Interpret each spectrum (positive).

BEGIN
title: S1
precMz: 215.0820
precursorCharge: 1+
productMz: 74.0971, ab: 97
productMz: 80.0502, ab: 237, label: C5H6N+
productMz: 81.0343, ab: 430, label: C5H5O+
productMz: 84.0813, ab: 34
productMz: 98.9850, ab: 157
productMz: 108.0448, ab: 71, label: C6H6NO+
productMz: 137.0714, ab: 107
productMz: 138.0553, ab: 88, label: C7H8NO2+
productMz: 151.9402, ab: 101
productMz: 160.0762, ab: 36, label: C10H10NO+
productMz: 169.0764, ab: 75, label: C11H9N2+
productMz: 186.0798, ab: 120, label: C11H10N2O+•
productMz: 187.0868, ab: 128, label: C11H11N2O+
productMz: 188.0714, ab: 140, label: C11H10NO2+
productMz: 197.0716, ab: 66, label: C12H9N2O+
productMz: 197.0928, ab: 65
productMz: 198.1496, ab: 99
productMz: 215.0823, ab: 999, label: precursor
END
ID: The ion is C12H11N2O2+. (p = 0.99). RT 0.1 min.

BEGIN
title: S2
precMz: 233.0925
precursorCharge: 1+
productMz: 73.0292, ab: 281, label: C3H5O2+
productMz: 81.0343, ab: 439, label: C5H5O+
productMz: 95.0135, ab: 107, label: C5H3O2+
productMz: 108.0450, ab: 123, label: C6H6NO+
productMz: 109.0287, ab: 64, label: C6H5O2+
productMz: 126.0559, ab: 191, label: C6H8NO2+
productMz: 138.0553, ab: 276, label: C7H8NO2+
productMz: 160.0761, ab: 128, label: C10H10NO+
productMz: 173.0708, ab: 185
productMz: 185.0714, ab: 125, label: C11H9N2O+
productMz: 187.0875, ab: 252, label: C11H11N2O+
productMz: 188.0727, ab: 198
productMz: 188.0902, ab: 190
productMz: 206.0820, ab: 99, label: C11H12NO3+
productMz: 215.0819, ab: 499, label: C12H11N2O2+
productMz: 216.0659, ab: 238, label: C12H10NO3+
productMz: 216.0854, ab: 93
productMz: 233.0938, ab: 999, label: precursor
END
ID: The ion is C12H13N2O3+. (p = 0.98). RT 0.1 min.

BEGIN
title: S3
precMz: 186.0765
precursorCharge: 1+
productMz: 69.0342, ab: 168, label: C4H5O+
productMz: 80.0503, ab: 381, label: C5H6N+
productMz: 81.0343, ab: 315, label: C5H5O+
productMz: 83.0863, ab: 221, label: C6H11+
productMz: 84.0452, ab: 168, label: C4H6NO+
productMz: 85.0292, ab: 151, label: C4H5O2+
productMz: 88.0223, ab: 883
productMz: 98.0606, ab: 205, label: C5H8NO+
productMz: 109.0288, ab: 149, label: C6H5O2+
productMz: 118.9680, ab: 269
productMz: 122.0606, ab: 157, label: C7H8NO+
productMz: 126.0555, ab: 999, label: C6H8NO2+
productMz: 127.0395, ab: 153, label: C6H7O3+
productMz: 134.9626, ab: 195
productMz: 144.0660, ab: 912, label: C6H10NO3+
productMz: 168.0662, ab: 192, label: C8H10NO3+
productMz: 168.1388, ab: 812
productMz: 186.0765, ab: 649, label: precursor
END
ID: The ion is C8H12NO4+. (p = 0.99). RT 0.1 min.

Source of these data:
Organism: Cyrtopodium glutiniferum
Acquired on: Q Exactive Plus
Preparation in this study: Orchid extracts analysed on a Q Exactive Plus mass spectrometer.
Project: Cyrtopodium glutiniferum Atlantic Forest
